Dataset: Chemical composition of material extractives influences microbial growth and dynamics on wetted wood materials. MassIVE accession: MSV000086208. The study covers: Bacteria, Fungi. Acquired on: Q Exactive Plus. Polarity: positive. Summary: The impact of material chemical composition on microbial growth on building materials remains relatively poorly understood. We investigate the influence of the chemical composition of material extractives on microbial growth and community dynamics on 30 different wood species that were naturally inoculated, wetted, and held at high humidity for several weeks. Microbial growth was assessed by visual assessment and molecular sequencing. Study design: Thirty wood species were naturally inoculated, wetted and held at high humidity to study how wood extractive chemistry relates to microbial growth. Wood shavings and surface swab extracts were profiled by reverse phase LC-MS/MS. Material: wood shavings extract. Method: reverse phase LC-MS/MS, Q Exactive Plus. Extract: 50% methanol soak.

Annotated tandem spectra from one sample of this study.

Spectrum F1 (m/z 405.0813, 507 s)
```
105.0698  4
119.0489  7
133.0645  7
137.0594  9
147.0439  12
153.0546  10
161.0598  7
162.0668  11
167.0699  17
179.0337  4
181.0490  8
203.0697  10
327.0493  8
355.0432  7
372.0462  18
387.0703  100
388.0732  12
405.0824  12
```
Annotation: Peaks explained: 387.0703 C19H15O9+, 167.0699 C9H11O3+, 147.0439 C9H7O2+. Ion C19H17O10+, likely [M+H]+ of C19H16O10; structure open. Estimated probability 0.94.

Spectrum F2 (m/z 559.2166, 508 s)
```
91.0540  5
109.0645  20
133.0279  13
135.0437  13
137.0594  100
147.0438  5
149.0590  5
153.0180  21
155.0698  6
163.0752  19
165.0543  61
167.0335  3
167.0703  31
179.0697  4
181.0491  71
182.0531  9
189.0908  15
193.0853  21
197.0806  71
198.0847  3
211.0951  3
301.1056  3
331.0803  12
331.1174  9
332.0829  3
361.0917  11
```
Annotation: Peaks explained: 197.0806 C10H13O4+, 181.0491 C9H9O4+, 165.0543 C9H9O3+, 137.0594 C8H9O2+. Composition C29H35O11+; not identified further. Estimated probability 0.98.

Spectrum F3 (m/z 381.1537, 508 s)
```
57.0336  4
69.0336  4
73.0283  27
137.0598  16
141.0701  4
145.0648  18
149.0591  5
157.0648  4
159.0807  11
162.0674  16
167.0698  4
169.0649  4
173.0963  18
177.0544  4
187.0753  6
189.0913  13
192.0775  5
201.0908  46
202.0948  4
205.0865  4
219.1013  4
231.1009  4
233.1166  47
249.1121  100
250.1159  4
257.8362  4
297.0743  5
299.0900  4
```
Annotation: Peaks explained: 249.1121 C14H17O4+, 233.1166 C14H17O3+, 201.0908 C13H13O2+, 73.0283 C3H5O2+. Composition C19H25O8+; not identified further. Estimated probability 0.99.

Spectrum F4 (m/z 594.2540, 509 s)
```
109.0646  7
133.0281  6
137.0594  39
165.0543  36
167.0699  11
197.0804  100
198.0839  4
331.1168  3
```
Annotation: Ion C29H40NO12+, likely [M+NH4]+ of C29H36O12; structure open. Estimated probability 0.99.

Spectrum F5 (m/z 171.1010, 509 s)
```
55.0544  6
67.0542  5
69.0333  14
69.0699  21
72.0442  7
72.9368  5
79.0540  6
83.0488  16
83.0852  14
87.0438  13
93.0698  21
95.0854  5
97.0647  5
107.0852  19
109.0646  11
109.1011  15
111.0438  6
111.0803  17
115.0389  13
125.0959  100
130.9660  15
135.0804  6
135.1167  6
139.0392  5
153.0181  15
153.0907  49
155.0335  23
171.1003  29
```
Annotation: Composition C9H15O3+; not identified further. Estimated probability 0.99.

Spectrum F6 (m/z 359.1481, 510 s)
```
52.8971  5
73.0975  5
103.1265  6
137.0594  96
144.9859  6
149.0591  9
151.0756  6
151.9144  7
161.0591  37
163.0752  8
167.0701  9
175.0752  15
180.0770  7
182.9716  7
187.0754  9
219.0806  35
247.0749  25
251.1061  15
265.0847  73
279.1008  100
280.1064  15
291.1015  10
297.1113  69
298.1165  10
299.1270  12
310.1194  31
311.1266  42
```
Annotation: Composition C20H23O6+; not identified further. Estimated probability 1.00.

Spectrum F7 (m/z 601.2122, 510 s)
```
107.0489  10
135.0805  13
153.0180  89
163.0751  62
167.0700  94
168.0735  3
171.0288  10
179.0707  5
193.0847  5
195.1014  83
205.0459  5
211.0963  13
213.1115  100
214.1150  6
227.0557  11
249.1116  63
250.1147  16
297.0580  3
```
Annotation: Main product ions: 213.1115 C11H17O4+, 167.0700 C9H11O3+, 153.0180 C7H5O4+. Composition C27H37O15+; not identified further. Estimated probability 0.99.

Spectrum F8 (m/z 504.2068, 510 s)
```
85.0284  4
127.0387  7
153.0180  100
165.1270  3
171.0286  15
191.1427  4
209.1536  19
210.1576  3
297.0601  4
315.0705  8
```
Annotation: Ion C22H34NO12+, likely [M+NH4]+ of C22H30O12; structure open. Estimated probability 0.95.

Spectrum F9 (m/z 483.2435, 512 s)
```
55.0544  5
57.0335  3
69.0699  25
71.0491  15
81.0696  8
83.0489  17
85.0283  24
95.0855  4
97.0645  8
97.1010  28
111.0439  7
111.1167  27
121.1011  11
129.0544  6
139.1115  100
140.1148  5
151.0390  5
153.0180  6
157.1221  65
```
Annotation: Composition C21H39O12+; not identified further. Class: Fatty Acyls. Estimated probability 0.98.

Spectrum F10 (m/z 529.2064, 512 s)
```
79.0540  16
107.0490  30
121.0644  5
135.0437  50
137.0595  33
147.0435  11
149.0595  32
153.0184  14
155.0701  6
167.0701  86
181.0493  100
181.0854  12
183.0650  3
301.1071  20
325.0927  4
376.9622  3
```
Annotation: Composition C28H33O10+; not identified further. Estimated probability 0.94.

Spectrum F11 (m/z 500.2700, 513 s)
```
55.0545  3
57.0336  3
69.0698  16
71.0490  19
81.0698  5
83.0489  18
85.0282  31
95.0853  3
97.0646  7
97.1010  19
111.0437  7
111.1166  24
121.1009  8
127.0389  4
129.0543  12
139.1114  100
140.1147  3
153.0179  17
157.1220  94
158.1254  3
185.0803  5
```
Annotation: Ion C21H42NO12+, likely [M+NH4]+ of C21H38O12; structure open. Estimated probability 0.99.

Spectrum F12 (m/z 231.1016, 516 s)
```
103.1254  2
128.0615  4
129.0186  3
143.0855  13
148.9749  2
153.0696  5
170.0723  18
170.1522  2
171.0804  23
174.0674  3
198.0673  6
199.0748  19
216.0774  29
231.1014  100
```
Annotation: Composition C14H15O3+; not identified further. Estimated probability 1.00.
